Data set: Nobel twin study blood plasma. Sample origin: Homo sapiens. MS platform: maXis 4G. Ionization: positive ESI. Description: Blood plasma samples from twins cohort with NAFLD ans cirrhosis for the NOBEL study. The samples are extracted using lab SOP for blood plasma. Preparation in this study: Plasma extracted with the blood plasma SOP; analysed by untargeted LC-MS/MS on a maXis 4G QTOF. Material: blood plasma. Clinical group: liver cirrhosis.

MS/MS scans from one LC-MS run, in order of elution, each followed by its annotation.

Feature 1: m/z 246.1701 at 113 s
- VS (>50%): 246.1704 [C12H24NO4+ (precursor)], 85.0276 [C4H5O2+]
- M (5-20%): 205.0130, 187.0936, 144.1013 [C7H14NO2+], 142.0206, 141.0933, 136.0720, 128.9851, 113.9663
- W (<5%): 223.9947, 216.9736, 158.9696, 149.0960 [C10H13O+], 121.0312, 100.9966, 91.0546 [C7H7+], 86.0330
Call: Composition C12H24NO4+; not identified further.

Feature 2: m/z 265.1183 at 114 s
- VS (>50%): 130.0497 [C5H8NO3+ from *C(CCC(N)=O)C(=O)O]
- S (20-50%): 265.1170 [C13H17N2O4+ (precursor)]
- M (5-20%): 248.0951, 247.1090, 147.0765 [C5H11N2O3+ from *NC(CCC(N)=O)C(=O)O], 136.0752 [C8H10NO+ from *NC(=O)Cc1ccccc1], 131.0532, 129.0662 [C5H9N2O2+], 91.0538 [C7H7+ benzyl/tropylium], 84.0443 [C4H6NO+]
- W (<5%): 249.0963, 219.1133, 101.0704 [C4H9N2O+]
Call: Level 2: Phenylacetylglutamine | C13H16N2O4 | [M+H]+ | NC(=O)CCC(NC(=O)Cc1ccccc1)C(=O)O A positional isomer or stereoisomer could give the same spectrum.

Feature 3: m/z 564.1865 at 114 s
- VS (>50%): 564.1833 [C25H31ClN5O8+ (precursor)], 388.1545, 176.0813 [C9H10N3O+]
- S (20-50%): 390.1519, 389.1560, 148.0488
- M (5-20%): 277.0904, 240.1395, 177.0856, 106.0495 [C3H8NO3+]
- W (<5%): 544.2826, 475.4662, 278.8181, 254.1211, 226.1179 [C10H16N3O3+], 183.0782, 133.0742, 129.1003
Call: C25H31ClN5O8+; most likely C25H30ClN5O8 as [M+H]+. No structure assigned. Class: Diazinanes.
Chance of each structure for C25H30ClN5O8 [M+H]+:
- O=C(O)C1OC(Oc2ccc(N3CCN(CCCn4nc5ccccn5c4=O)CC3)cc2Cl)C(O)C(O)C1O (in silico): 0.21
- none of these: 0.79

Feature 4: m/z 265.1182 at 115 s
- VS (>50%): 130.0499 [C5H8NO3+ from *C(CCC(N)=O)C(=O)O]
- S (20-50%): 265.1179 [C13H17N2O4+ (precursor)]
- M (5-20%): 248.0928, 147.0770 [C5H11N2O3+ from *NC(CCC(N)=O)C(=O)O], 136.0747 [C8H10NO+ from *NC(=O)Cc1ccccc1], 129.0653 [C5H9N2O2+], 84.0432 [C4H6NO+]
- W (<5%): 247.1083, 220.0938, 219.1089, 131.0536, 101.0712 [C4H9N2O+], 91.0531 [C7H7+ benzyl/tropylium]
Call: Phenylacetylglutamine, C13H16N2O4, [M+H]+, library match (level 2). SMILES NC(=O)CCC(NC(=O)Cc1ccccc1)C(=O)O Regioisomers cannot be ruled out by MS2. Compound class: Organic acids and derivatives / Carboxylic acids and derivatives.

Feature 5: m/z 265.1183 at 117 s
- VS (>50%): 130.0496 [C5H8NO3+ from *C(CCC(N)=O)C(=O)O]
- S (20-50%): 265.1195 [C13H17N2O4+ (precursor)]
- M (5-20%): 248.0902, 247.1076 [C13H15N2O3+], 147.0760 [C5H11N2O3+ from *NC(CCC(N)=O)C(=O)O], 136.0755 [C8H10NO+ from *NC(=O)Cc1ccccc1], 131.0531, 129.0655 [C5H9N2O2+], 91.0539 [C7H7+ benzyl/tropylium], 84.0446 [C4H6NO+]
- W (<5%): 249.0973, 219.1124 [C12H15N2O2+], 137.0812, 101.0710 [C4H9N2O+], 83.0602 [C4H7N2+]
Call: Putatively Phenylacetylglutamine (C13H16N2O4, [M+H]+): O=C(O)C(CCC(N)=O)NC(=O)Cc1ccccc1. Compound class: Carboxylic acids and derivatives.

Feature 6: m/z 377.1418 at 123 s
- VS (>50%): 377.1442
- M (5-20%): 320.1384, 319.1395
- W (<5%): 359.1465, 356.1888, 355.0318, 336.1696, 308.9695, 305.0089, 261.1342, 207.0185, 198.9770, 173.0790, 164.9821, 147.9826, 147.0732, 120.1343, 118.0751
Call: No confident match or formula.

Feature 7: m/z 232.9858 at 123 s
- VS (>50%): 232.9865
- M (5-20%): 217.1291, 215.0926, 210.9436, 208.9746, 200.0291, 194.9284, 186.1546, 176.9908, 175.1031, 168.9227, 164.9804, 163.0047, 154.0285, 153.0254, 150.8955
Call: No confident match or formula.

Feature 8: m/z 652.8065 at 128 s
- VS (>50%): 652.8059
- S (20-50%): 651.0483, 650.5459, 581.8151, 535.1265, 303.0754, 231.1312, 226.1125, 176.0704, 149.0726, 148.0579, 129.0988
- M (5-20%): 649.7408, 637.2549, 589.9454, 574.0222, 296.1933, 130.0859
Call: No annotation.

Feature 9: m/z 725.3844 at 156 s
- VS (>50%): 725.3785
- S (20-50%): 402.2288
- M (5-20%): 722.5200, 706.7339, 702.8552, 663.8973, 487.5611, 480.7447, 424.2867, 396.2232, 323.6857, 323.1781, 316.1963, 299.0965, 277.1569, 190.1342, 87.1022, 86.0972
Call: Not annotated.

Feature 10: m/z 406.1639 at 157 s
- VS (>50%): 406.1651 [C19H25ClN5O3+ (precursor)]
- S (20-50%): 210.0867 [C9H12N3O3+]
- M (5-20%): 192.0789 [C8H15ClNO2+], 164.0452 [C7H6N3O2+]
- W (<5%): 388.1578, 326.2036, 245.0442, 239.1133 [C10H15N4O3+], 211.0888, 209.0891, 193.0809, 184.0730 [C6H15ClNO3+], 182.0983, 182.0598 [C12H8NO+], 164.0829 [C7H15ClNO+], 154.0600 [C6H8N3O2+], 140.0525, 136.0516 [C5H11ClNO+]
Call: C19H25ClN5O3+; most likely C19H24ClN5O3 as [M+H]+. No structure assigned. Class: Diazinanes.
Chance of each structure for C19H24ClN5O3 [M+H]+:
- O=c1n(CCCN2CCN(c3cccc(Cl)c3)CC2)nc2n1C=CC(O)C2O: 0.12
- none of these: 0.88

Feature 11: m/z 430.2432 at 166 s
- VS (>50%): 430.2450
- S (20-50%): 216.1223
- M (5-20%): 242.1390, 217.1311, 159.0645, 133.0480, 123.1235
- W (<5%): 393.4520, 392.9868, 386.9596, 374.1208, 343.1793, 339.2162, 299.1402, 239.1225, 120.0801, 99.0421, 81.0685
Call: No annotation.

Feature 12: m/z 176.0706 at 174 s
- VS (>50%): 176.0707 [C10H10NO2+ (precursor)], 130.0644 [C9H8N+]
- M (5-20%): 167.0245, 165.0415, 165.0116, 151.9307, 135.1126, 134.8853, 131.0645, 128.9847, 122.9392
- W (<5%): 170.9631, 156.9573
Call: C10H10NO2+; most likely C10H9NO2 as [M+H]+. No structure assigned.
Chance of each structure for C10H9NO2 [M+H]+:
- Indole-3-acetic acid, O=C(O)Cc1c[nH]c2ccccc12: 0.19
- none of these: 0.81

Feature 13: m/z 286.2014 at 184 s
- VS (>50%): 286.2025 [C15H28NO4+ (precursor)]
- S (20-50%): 85.0281 [C4H5O2+]
- M (5-20%): 227.1277 [C12H19O4+]
- W (<5%): 269.1483, 228.1404, 207.0548, 194.0847, 144.1023 [C7H14NO2+], 129.0875, 129.0506, 127.0032, 125.0970, 123.0772, 118.0053, 97.1013 [C7H13+], 87.0325, 83.0827, 81.0724
Call: CAR 8:1, C15H27NO4, [M+H]+; acylcarnitine by its class-specific fragments. Double-bond position and branching are not determined.

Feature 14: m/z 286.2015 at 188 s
- VS (>50%): 286.2010 [C15H28NO4+ (precursor)]
- S (20-50%): 85.0279 [C4H5O2+]
- M (5-20%): 227.1284
- W (<5%): 228.1345, 144.1008 [C7H14NO2+], 125.0993, 97.0993, 86.0319
Call: Composition C15H28NO4+; not identified further. Class: Fatty Acyls.

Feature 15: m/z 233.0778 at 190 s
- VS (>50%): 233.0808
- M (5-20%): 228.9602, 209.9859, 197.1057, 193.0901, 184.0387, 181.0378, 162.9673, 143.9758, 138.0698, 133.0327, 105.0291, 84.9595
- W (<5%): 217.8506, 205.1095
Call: Not annotated.

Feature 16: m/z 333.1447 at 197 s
- VS (>50%): 301.1177 [C16H17N2O4+], 255.1122 [C15H15N2O2+]
- M (5-20%): 303.1230, 302.1232, 283.1105, 267.0853, 266.0792 [C16H12NO3+], 256.1165, 241.0969 [C14H13N2O2+], 240.0869 [C11H14NO5+], 238.0987, 227.1171 [C14H15N2O+], 227.0837, 224.0685, 212.0926, 211.0881, 210.0930, 165.0621
Call: C17H21N2O5+; most likely C17H20N2O5 as [M+H]+. No structure assigned.

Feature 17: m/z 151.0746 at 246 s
- VS (>50%): 151.0760 [C9H11O2+ (precursor)], 107.0846 [C8H11+]
- M (5-20%): 133.0645 [C9H9O+], 132.9618, 131.9314, 123.0829, 118.9736, 108.0884, 105.0695 [C8H9+], 92.9859
- W (<5%): 110.9735
Call: C9H11O2+; most likely C9H10O2 as [M+H]+. No structure assigned. Class: Benzene and substituted derivatives.
Chance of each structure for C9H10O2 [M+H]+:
- 3,4-Dimethylbenzoic acid, Cc1ccc(C(=O)O)cc1C: 0.11
- Hydrocinnamic acid, O=C(O)CCc1ccccc1: 0.09
- 3,5-dimethylbenzoic acid, Cc1cc(C)cc(C(=O)O)c1: 0.08
- 2,3-dimethylbenzoic acid, Cc1cccc(C(=O)O)c1C: 0.07
- 2,4-dimethylbenzoic acid, Cc1ccc(C(=O)O)c(C)c1: 0.05
- none of these: 0.60

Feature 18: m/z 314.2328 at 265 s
- VS (>50%): 314.2329 [C17H32NO4+ (precursor)]
- S (20-50%): 85.0281 [C4H5O2+]
- M (5-20%): 255.1572 [C14H23O4+]
- W (<5%): 277.2184, 273.0251, 269.1298, 256.1681, 255.1162, 230.1434, 225.0419, 201.0397, 171.1207, 153.1252, 148.8572, 144.1015 [C7H14NO2+], 135.1165 [C10H15+], 97.0606, 84.0886
Call: acylcarnitine; CAR 10:1; C17H31NO4; [M+H]+. The chain is known only by its carbons and double bonds.

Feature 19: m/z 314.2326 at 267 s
- VS (>50%): 314.2331 [C17H32NO4+ (precursor)]
- S (20-50%): 85.0272
- M (5-20%): 302.0439, 270.0562, 255.1590 [C14H23O4+], 241.0534, 214.0424, 207.0895
- W (<5%): 312.2036, 277.2099, 269.0400, 254.1496, 233.9725, 206.9819, 202.1075 [C9H16NO4+], 178.0664, 144.1019 [C7H14NO2+], 105.0617
Call: [M+H]+ of CAR 10:1, C17H31NO4 (rule-based lipid annotation).

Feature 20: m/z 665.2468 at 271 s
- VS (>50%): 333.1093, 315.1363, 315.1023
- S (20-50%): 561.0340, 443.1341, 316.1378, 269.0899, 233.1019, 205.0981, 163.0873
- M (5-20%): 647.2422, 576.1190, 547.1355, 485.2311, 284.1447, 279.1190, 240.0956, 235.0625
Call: Unassigned.

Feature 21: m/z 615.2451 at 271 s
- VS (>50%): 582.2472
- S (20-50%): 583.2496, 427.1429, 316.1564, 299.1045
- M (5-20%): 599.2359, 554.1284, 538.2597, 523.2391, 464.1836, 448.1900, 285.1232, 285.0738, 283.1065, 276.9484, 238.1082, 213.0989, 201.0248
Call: Unassigned.

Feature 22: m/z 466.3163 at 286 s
- VS (>50%): 430.2968, 412.2854 [C26H38NO3+]
- S (20-50%): 448.3055 [C26H42NO5+], 413.2877, 337.2527 [C24H33O+]
- M (5-20%): 466.3149 [C26H44NO6+ (precursor)], 449.3092, 431.2970, 414.2914, 338.2567, 319.2431, 227.1433 [C16H19O+], 213.1624 [C16H21+], 211.1484 [C16H19+], 209.1317 [C16H17+], 171.1164 [C13H15+], 159.1158 [C12H15+], 158.0818
Call: C26H43NO6, seen as [M+H]+. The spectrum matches glycocholic acid, CC(CCC(=O)NCC(=O)O)C1CCC2C3C(O)CC4CC(O)CCC4(C)C3CC(O)C12C (MSI level 2).

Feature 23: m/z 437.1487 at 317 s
- VS (>50%): 235.0986 [C13H16ClN2+], 207.0920
- S (20-50%): 437.1503 [C22H22ClN6O2+ (precursor)], 190.0651 [C14H8N+], 180.0791
- M (5-20%): 236.1007, 208.0954, 206.0833 [C14H10N2+•], 205.0756 [C14H9N2+], 192.0687 [C12H13Cl+•], 191.0696, 178.0766 [C14H10+•]
- W (<5%): 203.0616 [C13H12Cl+], 181.0818, 179.0796, 177.0690, 163.0524 [C7H12ClO2+], 153.0705
Call: Neutral formula C22H21ClN6O2 ([M+H]+); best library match Losartan carboxylic acid, SMILES C(c1ccc(-c2ccccc2-c2nn[nH]n2)cc1)n1c(CCCC)nc(Cl)c1C(=O)O.

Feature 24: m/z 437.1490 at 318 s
- VS (>50%): 235.0981, 207.0922 [C13H16Cl+]
- S (20-50%): 437.1458 [C22H22ClN6O2+ (precursor)], 190.0655 [C14H8N+], 180.0814
- M (5-20%): 236.1005, 208.0960, 206.0842, 203.0581 [C8H12ClN2O2+], 192.0699 [C12H13Cl+•], 191.0700, 179.0819, 178.0778
- W (<5%): 365.1389, 207.0643, 205.0770 [C13H14Cl+], 181.0784, 153.0704
Call: Level 3: C22H21ClN6O2 | [M+H]+ | Losartan carboxylic acid or isomer | c1(C(=O)O)c(Cl)nc(CCCC)n1Cc1ccc(-c2ccccc2-c2nn[nH]n2)cc1. Belongs to Benzenoids / Benzene and substituted derivatives.

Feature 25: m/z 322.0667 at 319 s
- VS (>50%): 322.0660 [C16H17ClNO2S+ (precursor)], 212.0465 [C10H11ClNO2+]
- S (20-50%): 184.0524 [C9H11ClNO+], 155.0251 [C8H8ClO+], 152.0269
- M (5-20%): 287.0317, 241.0695, 214.0450 [C10H13ClNS+], 213.0487, 186.0493 [C12H10S+•], 185.0174 [C9H10ClS+], 183.0198 [C9H8ClO2+], 156.0292, 125.0153 [C7H6Cl+]
- W (<5%): 276.0730, 167.0645, 154.0217, 96.9239
Call: [M+H]+ of C16H16ClNO2S. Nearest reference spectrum Clopidogrel, COC(=O)C(c1ccccc1Cl)N1CCc2sccc2C1; the fit is partial, so an isomer is as likely.

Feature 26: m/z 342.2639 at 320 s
- VS (>50%): 342.2636 [C19H36NO4+ (precursor)], 85.0278 [C4H5O2+]
- M (5-20%): 322.9861, 283.1922, 240.2318 [C15H30NO+], 181.1595, 164.9326, 161.0203, 95.0851 [C7H11+]
- W (<5%): 340.1699, 336.6671, 324.9167, 269.0471, 215.1242, 157.0884, 138.9952, 137.1357, 81.0720
Call: Composition C19H36NO4+; not identified further.

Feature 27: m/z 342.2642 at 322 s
- VS (>50%): 342.2637 [C19H36NO4+ (precursor)]
- S (20-50%): 85.0284 [C4H5O2+]
- M (5-20%): 283.1912
- W (<5%): 303.0374, 286.9665, 284.1906, 254.9754, 249.9562, 215.2185, 200.1785, 164.1497, 163.1515, 145.0974, 144.0969, 139.1458, 121.1019, 86.0317, 81.0698 [C6H9+]
Call: Composition C19H36NO4+; not identified further.

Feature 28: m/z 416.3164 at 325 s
- VS (>50%): 416.3163 [C26H42NO3+ (precursor)]
- S (20-50%): 341.2839 [C24H37O+], 76.0388 [C2H6NO2+]
- M (5-20%): 342.2838, 323.2719 [C24H35+]
- W (<5%): 324.2759, 269.2225, 241.1915, 229.1951 [C17H25+], 213.1617, 189.1601, 187.1497, 163.1515, 147.1150, 135.1140, 121.1000 [C9H13+], 119.0862, 85.0644 [C5H9O+]
Call: Composition C26H42NO3+; not identified further. Class: Steroids and steroid derivatives.

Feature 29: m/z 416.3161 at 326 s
- VS (>50%): 416.3164 [C26H42NO3+ (precursor)]
- S (20-50%): 76.0385 [C2H6NO2+]
- M (5-20%): 356.9066, 342.2901 [C24H38O+•], 341.2865, 324.2755, 323.2733 [C24H35+], 227.1766, 215.1799, 213.1637 [C16H21+], 161.1295, 159.1158 [C12H15+], 135.1185
- W (<5%): 217.1967, 147.1214, 145.0983, 137.1362, 93.0699 [C7H9+]
Call: Composition C26H42NO3+; not identified further. Class: Steroids and steroid derivatives.
